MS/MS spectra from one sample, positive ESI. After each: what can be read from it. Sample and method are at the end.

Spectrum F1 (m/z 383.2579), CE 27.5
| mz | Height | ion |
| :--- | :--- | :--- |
| 67.0551 | 31 | C5H7+ |
| 91.0547 | 38 | C7H7+ |
| 93.0704 | 100 | C7H9+ |
| 95.0497 | 40 | C6H7O+ |
| 95.0860 | 45 | C7H11+ |
| 105.0702 | 81 | C8H9+ |
| 107.0858 | 42 | C8H11+ |
| 109.1015 | 38 | C8H13+ |
| 119.0857 | 57 | C9H11+ |
| 121.1012 | 45 | C9H13+ |
| 133.1012 | 33 | C10H13+ |
| 145.1011 | 40 | C11H13+ |
| 151.0752 | 50 |  |
| 157.1010 | 41 | C12H13+ |
| 165.0910 | 46 |  |
| 203.1430 | 35 | C14H19O+ |
| 221.1535 | 81 |  |
| 383.2573 | 81 | precursor |
ID: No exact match. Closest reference: 5-[2-(furan-3-yl)ethyl]-8-hydroxy-5,6,8a-trimethyl-3,4,4a,6,7,8-hexahydronaphthalene-1-carboxylic acid, CC1CC(O)C2(C)C(C(=O)O)=CCCC2C1(C)CCc1ccoc1 ([M+H-H2O]+ 315.1955), shifted by +68.0626 (+C5H8). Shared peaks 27, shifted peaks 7. That gives C25H35O3+. The formula is firmer than the structure.

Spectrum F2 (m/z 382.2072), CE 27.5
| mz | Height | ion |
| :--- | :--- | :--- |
| 69.0343 | 26 | C4H5O+ |
| 71.0500 | 28 | C4H7O+ |
| 79.0550 | 30 | C6H7+ |
| 81.0705 | 23 | C6H9+ |
| 85.0290 | 46 | C4H5O2+ |
| 87.0447 | 26 | C4H7O2+ |
| 93.0705 | 50 | C7H9+ |
| 95.0860 | 43 | C7H11+ |
| 115.0392 | 33 | C5H7O3+ |
| 121.0287 | 39 | C7H5O2+ |
| 121.1013 | 66 | C9H13+ |
| 123.0807 | 45 | C8H11O+ |
| 139.1119 | 62 | C9H15O+ |
| 157.1224 | 100 | C9H17O2+ |
| 185.1175 | 55 | C10H17O3+ |
| 203.1279 | 55 | C10H19O4+ |
| 247.0598 | 73 |  |
| 265.0708 | 89 |  |
ID: C16H32NO9+; most likely C16H28O9 as [M+NH4]+. No structure assigned. Estimated probability 0.94.

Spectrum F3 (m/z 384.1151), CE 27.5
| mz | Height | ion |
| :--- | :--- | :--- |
| 55.0186 | 1 |  |
| 57.0344 | 3 | C3H5O+ |
| 70.0657 | 1 |  |
| 73.0291 | 1 | C3H5O2+ |
| 85.0289 | 2 | C4H5O2+ |
| 135.0664 | 2 |  |
| 136.0618 | 16 | C5H6N5+ protonated adenine |
| 148.0617 | 5 | C6H6N5+ |
| 162.0775 | 37 | C7H8N5+ |
| 188.0568 | 13 | C8H6N5O+ |
| 192.0515 | 18 |  |
| 206.0672 | 7 | C8H8N5O2+ |
| 234.0623 | 11 | C9H8N5O3+ |
| 252.0727 | 100 | C9H10N5O4+ from *n1cnc2c(NC(CC(=O)O)C(=O)O)ncnc21 |
| 253.0755 | 4 |  |
| 323.0555 | 1 |  |
| 349.0830 | 1 |  |
| 384.1149 | 24 | precursor |
ID: Level 2: S-N6-succinyladenosine | C14H17N5O8 | [M+H]+ | O=C(O)CC(Nc1ncnc2c1ncn2C1OC(CO)C(O)C1O)C(=O)O Regioisomers cannot be ruled out by MS2. Class: Purine nucleosides.

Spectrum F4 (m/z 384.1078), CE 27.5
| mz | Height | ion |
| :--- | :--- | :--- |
| 70.0659 | 12 | C4H8N+ |
| 79.0185 | 8 | C5H3O+ |
| 103.0546 | 5 | C8H7+ |
| 107.0132 | 87 |  |
| 131.0493 | 15 | C9H7O+ |
| 135.0077 | 14 |  |
| 153.0182 | 16 | C7H5O4+ |
| 193.0128 | 4 |  |
| 202.9975 | 14 |  |
| 221.0081 | 82 |  |
| 221.0441 | 4 |  |
| 230.9925 | 25 |  |
| 235.0236 | 22 | C11H7O6+ |
| 249.0030 | 34 |  |
| 263.0187 | 100 | C12H7O7+ |
| 264.0238 | 4 |  |
| 335.0544 | 5 | C19H11O6+ (CH7NO lost) |
| 367.0817 | 6 | C20H15O7+ (NH3 lost) |
ID: Composition C20H18NO7+; not identified further. Estimated probability 0.93.

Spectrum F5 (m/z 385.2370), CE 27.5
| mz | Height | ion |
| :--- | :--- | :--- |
| 91.0548 | 24 | C7H7+ |
| 93.0704 | 32 | C7H9+ |
| 95.0860 | 22 | C7H11+ |
| 105.0701 | 39 | C8H9+ |
| 107.0858 | 48 | C8H11+ |
| 119.0856 | 40 | C9H11+ |
| 123.0807 | 34 | C8H11O+ |
| 131.0854 | 38 | C10H11+ |
| 135.1169 | 35 | C10H15+ |
| 137.0596 | 24 | C8H9O2+ |
| 145.1012 | 46 | C11H13+ |
| 151.0753 | 87 | C9H11O2+ |
| 159.1168 | 47 | C12H15+ |
| 163.1118 | 35 | C11H15O+ |
| 177.1274 | 31 | C12H17O+ |
| 187.1115 | 37 | C13H15O+ |
| 205.1223 | 70 | C13H17O2+ |
| 385.2362 | 100 | precursor |
ID: Composition C24H33O4+; not identified further. Estimated probability 1.00.

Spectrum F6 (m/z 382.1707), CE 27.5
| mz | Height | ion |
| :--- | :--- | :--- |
| 69.0342 | 36 | C4H5O+ |
| 70.0658 | 27 |  |
| 71.0499 | 42 | C4H7O+ |
| 81.0342 | 33 | C5H5O+ |
| 85.0290 | 96 | C4H5O2+ |
| 87.0082 | 52 | C3H3O3+ |
| 97.0289 | 51 | C5H5O2+ |
| 99.0809 | 48 | C6H11O+ |
| 105.0186 | 59 | C3H5O4+ |
| 109.0288 | 33 | C6H5O2+ |
| 117.0912 | 100 | C6H13O2+ |
| 127.0390 | 86 | C6H7O3+ |
| 127.0865 | 19 |  |
| 145.0494 | 38 | C6H9O4+ |
| 155.0817 | 16 |  |
| 159.0288 | 17 | C6H7O5+ |
| 231.0497 | 20 |  |
| 247.0596 | 17 |  |
ID: Composition C15H28NO10+; not identified further. Estimated probability 0.99.

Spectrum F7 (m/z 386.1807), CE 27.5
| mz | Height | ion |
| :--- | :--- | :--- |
| 53.0394 | 24 | C4H5+ |
| 61.0292 | 11 | C2H5O2+ |
| 69.0343 | 75 | C4H5O+ |
| 81.0341 | 85 | C5H5O+ |
| 85.0290 | 60 | C4H5O2+ |
| 97.0288 | 42 | C5H5O2+ |
| 99.0445 | 21 | C5H7O2+ |
| 108.0447 | 34 |  |
| 109.0287 | 79 | C6H5O2+ |
| 127.0391 | 83 | C6H7O3+ |
| 137.0598 | 18 | C8H9O2+ |
| 145.0495 | 20 | C6H9O4+ |
| 148.9973 | 50 |  |
| 176.9923 | 71 |  |
| 187.0601 | 100 | C8H11O5+ |
| 204.9872 | 15 |  |
| 205.0705 | 23 | C8H13O6+ |
| 330.9950 | 22 |  |
ID: Composition C18H28NO8+; not identified further. Estimated probability 1.00.

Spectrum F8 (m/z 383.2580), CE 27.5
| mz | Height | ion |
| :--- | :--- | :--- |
| 67.0550 | 39 | C5H7+ |
| 81.0705 | 41 | C6H9+ |
| 91.0547 | 44 | C7H7+ |
| 93.0704 | 100 | C7H9+ |
| 95.0497 | 36 | C6H7O+ |
| 95.0860 | 42 | C7H11+ |
| 105.0702 | 84 | C8H9+ |
| 107.0859 | 40 | C8H11+ |
| 119.0857 | 59 | C9H11+ |
| 121.1013 | 48 | C9H13+ |
| 123.0806 | 38 | C8H11O+ |
| 133.1013 | 38 | C10H13+ |
| 147.0805 | 37 | C10H11O+ |
| 151.0753 | 44 |  |
| 157.1011 | 44 | C12H13+ |
| 165.0911 | 52 |  |
| 221.1534 | 65 |  |
| 383.2563 | 53 | precursor |
ID: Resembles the [M+H-H2O]+ spectrum of 5-[2-(furan-3-yl)ethyl]-8-hydroxy-5,6,8a-trimethyl-3,4,4a,6,7,8-hexahydronaphthalene-1-carboxylic acid (CC1CC(O)C2(C)C(C(=O)O)=CCCC2C1(C)CCc1ccoc1, m/z 315.1955); the precursor differs by +C5H8. (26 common, 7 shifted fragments) That gives C25H35O3+. The scaffold is a hypothesis.

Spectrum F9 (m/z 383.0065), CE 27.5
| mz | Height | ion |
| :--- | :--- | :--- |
| 68.9979 | 3 |  |
| 70.0660 | 3 |  |
| 107.0494 | 7 | C7H7O+ |
| 112.0160 | 3 |  |
| 123.0074 | 2 |  |
| 135.0440 | 4 | C8H7O2+ |
| 137.0235 | 2 |  |
| 140.0103 | 5 |  |
| 168.0054 | 16 | C7H4O5+• |
| 169.0130 | 27 | C7H5O5+ |
| 186.0157 | 8 |  |
| 218.0449 | 2 |  |
| 274.0466 | 2 |  |
| 301.0359 | 2 |  |
| 302.0417 | 100 | C15H10O7+• |
| 303.0493 | 85 | C15H11O7+ (SO3 lost) |
| 304.0532 | 5 |  |
| 383.0063 | 31 | precursor |
ID: C15H11O10S+; most likely C15H10O10S as [M+H]+. No structure assigned. Likely class: Flavonoids. Estimated probability 0.99.

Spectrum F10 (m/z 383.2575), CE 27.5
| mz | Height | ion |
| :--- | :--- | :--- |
| 67.0551 | 41 | C5H7+ |
| 79.0548 | 42 | C6H7+ |
| 81.0705 | 66 | C6H9+ |
| 91.0547 | 47 | C7H7+ |
| 93.0704 | 77 | C7H9+ |
| 95.0860 | 60 | C7H11+ |
| 105.0702 | 81 | C8H9+ |
| 107.0858 | 100 | C8H11+ |
| 109.1015 | 47 | C8H13+ |
| 119.0857 | 54 | C9H11+ |
| 121.1014 | 46 | C9H13+ |
| 131.0856 | 52 | C10H11+ |
| 133.1012 | 54 | C10H13+ |
| 135.0804 | 46 | C9H11O+ |
| 145.1010 | 55 | C11H13+ |
| 159.1169 | 46 | C12H15+ |
| 365.2472 | 43 | C25H33O2+ (H2O lost) |
| 383.2573 | 71 | precursor |
ID: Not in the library, but it fragments like Oxandrolone (CC12COC(=O)CC1CCC1C2CCC2(C)C1CCC2(C)O) offset by +76.0313 = +C6H4. 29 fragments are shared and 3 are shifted. Formula C25H34O3, [M+H]+. Treat the relationship as a lead only.

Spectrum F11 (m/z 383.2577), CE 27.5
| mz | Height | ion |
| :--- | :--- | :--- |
| 67.0550 | 37 | C5H7+ |
| 81.0705 | 59 | C6H9+ |
| 91.0547 | 48 | C7H7+ |
| 93.0705 | 49 | C7H9+ |
| 95.0861 | 56 | C7H11+ |
| 105.0702 | 83 | C8H9+ |
| 107.0860 | 74 | C8H11+ |
| 109.1015 | 46 | C8H13+ |
| 119.0858 | 61 | C9H11+ |
| 123.0444 | 35 |  |
| 131.0856 | 63 | C10H11+ |
| 133.1012 | 54 | C10H13+ |
| 145.1013 | 78 | C11H13+ |
| 159.1167 | 66 | C12H15+ |
| 173.1325 | 49 | C13H17+ |
| 201.1638 | 100 | C15H21+ |
| 255.2105 | 61 |  |
| 383.2570 | 73 | precursor |
ID: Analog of Oxandrolone (CC12COC(=O)CC1CCC1C2CCC2(C)C1CCC2(C)O); mass difference +76.0313, +C6H4. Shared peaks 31, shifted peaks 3. Ion C25H35O3+, neutral C25H34O3. The formula is firmer than the structure.

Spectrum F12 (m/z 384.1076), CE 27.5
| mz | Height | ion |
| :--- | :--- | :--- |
| 103.0546 | 10 | C8H7+ |
| 107.0131 | 87 |  |
| 131.0491 | 27 | C9H7O+ |
| 135.0076 | 16 |  |
| 153.0182 | 16 | C7H5O4+ |
| 164.0341 | 11 | C8H6NO3+ |
| 202.9972 | 16 |  |
| 206.0447 | 15 | C10H8NO4+ |
| 221.0079 | 86 |  |
| 230.9922 | 26 |  |
| 234.0394 | 39 | C11H8NO5+ |
| 235.0233 | 23 | C11H7O6+ |
| 249.0029 | 32 |  |
| 263.0185 | 100 | C12H7O7+ |
| 280.0449 | 26 | C12H10NO7+ |
| 338.1019 | 28 | C19H16NO5+ (CH2O2 lost) |
| 367.0807 | 12 | C20H15O7+ (NH3 lost) |
| 384.1071 | 17 | precursor |
ID: Composition C20H18NO7+; not identified further. Estimated probability 0.93.

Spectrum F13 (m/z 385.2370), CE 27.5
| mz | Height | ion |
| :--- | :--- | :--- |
| 91.0547 | 34 | C7H7+ |
| 93.0703 | 33 | C7H9+ |
| 95.0860 | 26 | C7H11+ |
| 105.0702 | 61 | C8H9+ |
| 107.0860 | 51 | C8H11+ |
| 119.0857 | 54 | C9H11+ |
| 123.0807 | 48 | C8H11O+ |
| 131.0857 | 44 | C10H11+ |
| 135.1168 | 52 | C10H15+ |
| 137.0600 | 29 | C8H9O2+ |
| 145.1012 | 56 | C11H13+ |
| 151.0753 | 100 | C9H11O2+ |
| 159.1168 | 70 | C12H15+ |
| 163.1118 | 44 | C11H15O+ |
| 177.1276 | 32 | C12H17O+ |
| 187.1114 | 33 | C13H15O+ |
| 205.1223 | 75 | C13H17O2+ |
| 385.2359 | 96 | precursor |
ID: Composition C24H33O4+; not identified further. Estimated probability 1.00.

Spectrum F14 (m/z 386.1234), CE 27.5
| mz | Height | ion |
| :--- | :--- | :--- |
| 53.0394 | 7 | C4H5+ |
| 81.0341 | 18 | C5H5O+ |
| 121.0287 | 5 | C7H5O2+ |
| 167.0339 | 19 | C8H7O4+ |
| 177.0179 | 12 | C9H5O4+ |
| 195.0288 | 100 | C9H7O5+ |
| 205.0131 | 62 |  |
| 223.0237 | 49 | C10H7O6+ |
| 233.0079 | 30 |  |
| 250.0345 | 67 | C11H8NO6+ |
| 253.0857 | 8 | C16H13O3+ |
| 255.0497 | 8 | C11H11O7+ |
| 265.0341 | 33 | C12H9O7+ |
| 281.0806 | 15 | C17H13O4+ |
| 309.0755 | 25 | C18H13O5+ (C2H7NO2 lost) |
| 326.1020 | 48 | C18H16NO5+ (C2H4O2 lost) |
| 341.1017 | 9 | C19H17O6+ (CH3NO lost) |
| 369.0966 | 6 | C20H17O7+ (NH3 lost) |
ID: Composition C20H20NO7+; not identified further. Estimated probability 0.96.

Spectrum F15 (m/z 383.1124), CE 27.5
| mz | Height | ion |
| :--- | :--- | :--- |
| 67.0549 | 1 |  |
| 68.9978 | 5 | C3HO2+ |
| 91.0547 | 1 |  |
| 97.0651 | 1 |  |
| 119.0494 | 9 | C8H7O+ |
| 121.0286 | 5 | C7H5O2+ |
| 139.0026 | 13 |  |
| 147.0440 | 1 |  |
| 169.0139 | 1 | C7H5O5+ |
| 195.0444 | 1 |  |
| 211.0390 | 1 |  |
| 257.0443 | 36 | C14H9O5+ |
| 258.0484 | 2 |  |
| 285.0392 | 20 | C15H9O6+ (C6H10O lost) |
| 286.0468 | 13 | C15H10O6+• |
| 287.0547 | 24 | C15H11O6+ (C6H8O lost) |
| 288.0569 | 1 |  |
| 383.1122 | 100 | precursor |
ID: Composition C21H19O7+; not identified further. Estimated probability 0.99.

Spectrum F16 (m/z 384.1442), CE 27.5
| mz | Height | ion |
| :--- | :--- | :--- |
| 70.0658 | 4 | C4H8N+ |
| 106.0655 | 12 | C7H8N+ |
| 134.0602 | 12 | C8H8NO+ |
| 136.0758 | 47 | C8H10NO+ |
| 162.0551 | 11 | C9H8NO2+ |
| 176.0343 | 11 | C9H6NO3+ |
| 190.0498 | 13 | C10H8NO3+ |
| 191.0578 | 24 | C10H9NO3+• |
| 192.0658 | 6 | C10H10NO3+ |
| 194.0811 | 9 | C10H12NO3+ |
| 208.0608 | 4 | C10H10NO4+ |
| 209.0683 | 8 |  |
| 230.0446 | 10 | C12H8NO4+ |
| 262.0710 | 58 | C13H12NO5+ |
| 263.0192 | 5 |  |
| 280.0815 | 89 | C13H14NO6+ |
| 298.0921 | 26 |  |
| 384.1442 | 100 | precursor |
ID: C21H22NO6+; most likely C21H21NO6 as [M+H]+. No structure assigned. Estimated probability 0.78.

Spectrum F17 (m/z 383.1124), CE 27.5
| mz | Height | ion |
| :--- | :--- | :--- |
| 55.0187 | 1 |  |
| 68.9978 | 6 | C3HO2+ |
| 69.0706 | 2 |  |
| 79.0547 | 1 |  |
| 97.0652 | 4 | C6H9O+ |
| 119.0493 | 10 | C8H7O+ |
| 121.0287 | 6 | C7H5O2+ |
| 123.0078 | 2 |  |
| 139.0026 | 13 |  |
| 168.0052 | 2 |  |
| 186.0155 | 1 |  |
| 257.0443 | 58 | C14H9O5+ |
| 258.0483 | 4 |  |
| 285.0391 | 36 | C15H9O6+ (C6H10O lost) |
| 286.0465 | 11 |  |
| 287.0549 | 22 | C15H11O6+ (C6H8O lost) |
| 288.0581 | 1 |  |
| 383.1119 | 100 | precursor |
ID: C21H19O7+; most likely C21H18O7 as [M+H]+. No structure assigned. Estimated probability 0.70.

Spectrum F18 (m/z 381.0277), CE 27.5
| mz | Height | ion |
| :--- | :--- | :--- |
| 69.0343 | 3 |  |
| 91.0547 | 2 |  |
| 112.0160 | 1 |  |
| 140.0104 | 3 |  |
| 168.0054 | 13 | C7H4O5+• |
| 183.0289 | 11 | C8H7O5+ |
| 186.0160 | 6 |  |
| 258.0525 | 6 |  |
| 268.0361 | 2 |  |
| 271.0597 | 3 |  |
| 273.0755 | 3 |  |
| 285.0389 | 2 |  |
| 286.0471 | 32 | C15H10O6+• |
| 299.0546 | 3 |  |
| 300.0627 | 4 |  |
| 301.0706 | 100 | C16H13O6+ (SO3 lost) |
| 302.0742 | 5 |  |
| 381.0273 | 12 | precursor |
ID: C16H13O9S+; most likely C16H12O9S as [M+H]+. No structure assigned. Likely class: Flavonoids. Estimated probability 0.99.

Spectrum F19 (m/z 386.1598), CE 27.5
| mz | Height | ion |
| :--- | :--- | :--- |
| 67.0550 | 9 | C5H7+ |
| 95.0496 | 7 | C6H7O+ |
| 103.0546 | 7 | C8H7+ |
| 122.0603 | 7 | C7H8NO+ |
| 131.0491 | 24 | C9H7O+ |
| 136.0756 | 9 | C8H10NO+ |
| 154.0862 | 75 | C8H12NO2+ |
| 172.0967 | 6 | C8H14NO3+ |
| 204.0655 | 5 | C11H10NO3+ |
| 206.0814 | 5 | C11H12NO3+ |
| 222.0761 | 17 | C11H12NO4+ |
| 240.0868 | 8 | C11H14NO5+ |
| 250.0710 | 8 | C12H12NO5+ |
| 256.1178 | 14 | C12H18NO5+ |
| 264.0863 | 8 | C13H14NO5+ |
| 268.0814 | 9 | C12H14NO6+ |
| 282.0971 | 23 | C13H16NO6+ |
| 386.1595 | 100 | precursor |
ID: C21H24NO6+; most likely C21H23NO6 as [M+H]+. No structure assigned. Estimated probability 0.91.

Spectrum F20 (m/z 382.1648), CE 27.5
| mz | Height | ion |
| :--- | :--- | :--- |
| 70.0658 | 9 | C4H8N+ |
| 84.0814 | 5 | C5H10N+ |
| 112.0760 | 100 | C6H10NO+ |
| 126.0914 | 7 | C7H12NO+ |
| 127.0993 | 98 |  |
| 136.0755 | 3 |  |
| 189.0181 | 11 |  |
| 203.0347 | 4 |  |
| 204.0652 | 3 |  |
| 207.0291 | 4 | C10H7O5+ |
| 218.0446 | 6 | C11H8NO4+ |
| 218.0795 | 4 |  |
| 246.0760 | 30 | C13H12NO4+ |
| 293.0807 | 26 | C18H13O4+ (C4H11NO lost) |
| 307.0963 | 5 | C19H15O4+ (C3H9NO lost) |
| 322.1081 | 4 |  |
| 350.1383 | 63 | C21H20NO4+ (CH4O lost) |
| 382.1656 | 31 | precursor |
ID: C22H24NO5+; most likely C22H23NO5 as [M+H]+. No structure assigned. Estimated probability 0.71.

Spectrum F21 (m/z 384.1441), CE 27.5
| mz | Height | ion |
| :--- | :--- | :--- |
| 106.0655 | 10 | C7H8N+ |
| 107.0131 | 6 |  |
| 134.0600 | 12 | C8H8NO+ |
| 136.0757 | 52 | C8H10NO+ |
| 162.0549 | 11 | C9H8NO2+ |
| 176.0341 | 15 | C9H6NO3+ |
| 190.0497 | 17 | C10H8NO3+ |
| 191.0576 | 32 | C10H9NO3+• |
| 192.0653 | 8 | C10H10NO3+ |
| 194.0812 | 8 | C10H12NO3+ |
| 208.0601 | 6 | C10H10NO4+ |
| 209.0683 | 12 | C10H11NO4+• |
| 230.0445 | 19 | C12H8NO4+ |
| 262.0709 | 59 | C13H12NO5+ |
| 263.0191 | 7 |  |
| 280.0812 | 90 | C13H14NO6+ |
| 298.0919 | 33 |  |
| 384.1441 | 100 | precursor |
ID: C21H22NO6+; most likely C21H21NO6 as [M+H]+. No structure assigned. Estimated probability 0.78.

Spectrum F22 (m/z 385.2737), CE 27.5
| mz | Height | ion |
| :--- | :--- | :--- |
| 79.0549 | 44 | C6H7+ |
| 81.0705 | 87 | C6H9+ |
| 83.0498 | 69 | C5H7O+ |
| 91.0547 | 58 | C7H7+ |
| 93.0704 | 93 | C7H9+ |
| 95.0496 | 64 | C6H7O+ |
| 95.0860 | 98 | C7H11+ |
| 105.0703 | 100 | C8H9+ |
| 107.0859 | 77 | C8H11+ |
| 109.1014 | 44 | C8H13+ |
| 119.0857 | 75 | C9H11+ |
| 121.1015 | 57 | C9H13+ |
| 131.0854 | 43 | C10H11+ |
| 133.1012 | 49 | C10H13+ |
| 145.1010 | 53 | C11H13+ |
| 147.1170 | 45 | C11H15+ |
| 159.1168 | 49 | C12H15+ |
| 385.2742 | 60 | precursor |
ID: Composition C25H37O3+; not identified further. Estimated probability 1.00.

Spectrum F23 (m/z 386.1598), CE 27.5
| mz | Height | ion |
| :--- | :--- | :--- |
| 70.0659 | 7 | C4H8N+ |
| 103.0546 | 36 | C8H7+ |
| 110.0603 | 14 | C6H8NO+ |
| 131.0491 | 100 | C9H7O+ |
| 136.0759 | 5 | C8H10NO+ |
| 162.0552 | 7 | C9H8NO2+ |
| 164.0704 | 10 | C9H10NO2+ |
| 176.0705 | 9 | C10H10NO2+ |
| 204.0653 | 15 | C11H10NO3+ |
| 208.0605 | 19 | C10H10NO4+ |
| 222.0754 | 7 | C11H12NO4+ |
| 232.0600 | 7 | C12H10NO4+ |
| 264.0869 | 12 | C13H14NO5+ |
| 294.1126 | 9 | C18H16NO3+ (C3H8O3 lost) |
| 308.1279 | 5 | C19H18NO3+ (C2H6O3 lost) |
| 336.1222 | 8 |  |
| 368.1489 | 38 | C21H22NO5+ (H2O lost) |
| 386.1598 | 16 | precursor |
ID: C21H24NO6+; most likely C21H23NO6 as [M+H]+. No structure assigned. Estimated probability 0.92.

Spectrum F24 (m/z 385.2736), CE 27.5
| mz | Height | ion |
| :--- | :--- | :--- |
| 81.0705 | 64 | C6H9+ |
| 91.0548 | 43 | C7H7+ |
| 93.0704 | 94 | C7H9+ |
| 95.0860 | 69 | C7H11+ |
| 105.0703 | 83 | C8H9+ |
| 107.0859 | 74 | C8H11+ |
| 109.1013 | 53 | C8H13+ |
| 111.0444 | 100 | C6H7O2+ |
| 119.0858 | 73 | C9H11+ |
| 121.1014 | 62 | C9H13+ |
| 131.0856 | 53 | C10H11+ |
| 133.1012 | 89 | C10H13+ |
| 145.1011 | 82 | C11H13+ |
| 159.1169 | 62 | C12H15+ |
| 173.1326 | 42 | C13H17+ |
| 201.1637 | 48 | C15H21+ |
| 367.2626 | 45 | C25H35O2+ (H2O lost) |
| 385.2766 | 50 | precursor |
ID: Composition C25H37O3+; not identified further. Likely class: Prenol lipids. Estimated probability 1.00.

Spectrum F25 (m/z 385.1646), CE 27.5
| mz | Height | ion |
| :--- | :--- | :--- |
| 79.0549 | 15 | C6H7+ |
| 91.0547 | 9 | C7H7+ |
| 105.0703 | 12 | C8H9+ |
| 107.0495 | 21 | C7H7O+ |
| 121.0651 | 16 | C8H9O+ |
| 123.0444 | 8 | C7H7O2+ |
| 124.0520 | 8 |  |
| 133.0650 | 12 | C9H9O+ |
| 151.0389 | 10 | C8H7O3+ |
| 156.0569 | 11 | C11H8O+• |
| 161.0598 | 8 | C10H9O2+ |
| 167.0703 | 100 | C9H11O3+ |
| 181.0859 | 32 | C10H13O3+ |
| 193.0859 | 32 | C11H13O3+ |
| 217.0855 | 14 | C13H13O3+ |
| 231.1020 | 11 | C14H15O3+ |
| 353.1380 | 10 | C21H21O5+ (CH4O lost) |
| 385.1637 | 15 | precursor |
ID: Composition C22H25O6+; not identified further. Estimated probability 0.93.

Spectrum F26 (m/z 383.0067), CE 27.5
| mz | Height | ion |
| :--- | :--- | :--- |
| 68.9979 | 2 |  |
| 69.0555 | 2 |  |
| 107.0495 | 7 | C7H7O+ |
| 112.0158 | 4 |  |
| 123.0076 | 2 |  |
| 134.0363 | 2 |  |
| 135.0441 | 4 |  |
| 137.0233 | 2 |  |
| 140.0104 | 5 |  |
| 168.0054 | 18 | C7H4O5+• |
| 169.0131 | 27 | C7H5O5+ |
| 186.0160 | 8 |  |
| 274.0461 | 2 |  |
| 301.0347 | 2 |  |
| 302.0419 | 100 | C15H10O7+• |
| 303.0493 | 90 | C15H11O7+ (SO3 lost) |
| 304.0526 | 5 |  |
| 383.0065 | 35 | precursor |
ID: C15H11O10S+; most likely C15H10O10S as [M+H]+. No structure assigned. Likely class: Flavonoids. Estimated probability 0.99.

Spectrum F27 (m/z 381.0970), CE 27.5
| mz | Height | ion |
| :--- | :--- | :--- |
| 107.0132 | 14 |  |
| 121.0286 | 13 | C7H5O2+ |
| 126.0108 | 5 |  |
| 128.0263 | 4 |  |
| 173.0825 | 3 |  |
| 193.0133 | 33 | C9H5O5+ |
| 211.0237 | 19 | C9H7O6+ |
| 300.1009 | 4 |  |
| 309.0759 | 3 | C18H13O5+ (C3H4O2 lost) |
| 310.0839 | 3 |  |
| 311.0547 | 76 | C17H11O6+ (C4H6O lost) |
| 312.0586 | 5 |  |
| 335.0937 | 3 |  |
| 337.0641 | 3 |  |
| 339.0492 | 4 | C18H11O7+ (C3H6 lost) |
| 353.1025 | 6 | C20H17O6+ (CO lost) |
| 363.0863 | 3 | C21H15O6+ (H2O lost) |
| 381.0958 | 100 | precursor |
ID: C21H17O7+; most likely C21H16O7 as [M+H]+. No structure assigned. Estimated probability 0.84.

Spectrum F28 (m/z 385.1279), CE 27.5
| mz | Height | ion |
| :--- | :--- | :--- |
| 83.0133 | 4 |  |
| 119.0494 | 4 |  |
| 121.0286 | 5 | C7H5O2+ |
| 153.0177 | 2 |  |
| 181.0130 | 17 | C8H5O5+ |
| 199.0237 | 12 | C8H7O6+ |
| 265.0681 | 2 |  |
| 271.0601 | 1 |  |
| 287.0548 | 6 | C15H11O6+ (C6H10O lost) |
| 299.0547 | 100 | C16H11O6+ (C5H10O lost) |
| 300.0581 | 6 |  |
| 311.0555 | 1 |  |
| 341.1016 | 61 | C19H17O6+ (C2H4O lost) |
| 342.1051 | 3 |  |
| 385.1276 | 73 | precursor |
ID: C21H21O7+; most likely C21H20O7 as [M+H]+. No structure assigned. Likely class: Flavonoids. Estimated probability 0.95.

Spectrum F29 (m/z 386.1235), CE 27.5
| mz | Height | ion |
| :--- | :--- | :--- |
| 53.0395 | 7 | C4H5+ |
| 81.0341 | 18 | C5H5O+ |
| 121.0286 | 7 | C7H5O2+ |
| 131.0491 | 8 | C9H7O+ |
| 167.0339 | 21 | C8H7O4+ |
| 177.0180 | 17 | C9H5O4+ |
| 195.0288 | 100 | C9H7O5+ |
| 205.0131 | 55 |  |
| 223.0236 | 44 | C10H7O6+ |
| 233.0079 | 27 |  |
| 250.0346 | 68 | C11H8NO6+ |
| 255.0501 | 8 | C11H11O7+ |
| 265.0343 | 31 | C12H9O7+ |
| 281.0811 | 14 | C17H13O4+ |
| 309.0756 | 23 | C18H13O5+ (C2H7NO2 lost) |
| 326.1020 | 53 | C18H16NO5+ (C2H4O2 lost) |
| 341.1014 | 10 | C19H17O6+ (CH3NO lost) |
| 369.0966 | 6 | C20H17O7+ (NH3 lost) |
ID: Composition C20H20NO7+; not identified further. Estimated probability 0.96.

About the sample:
Species named by the depositors: Scutellaria barbata
Mass spectrometer: Q Exactive
Data set: Reference metabolome of Scutellaria barbata, several tissues, redundant spectra removed
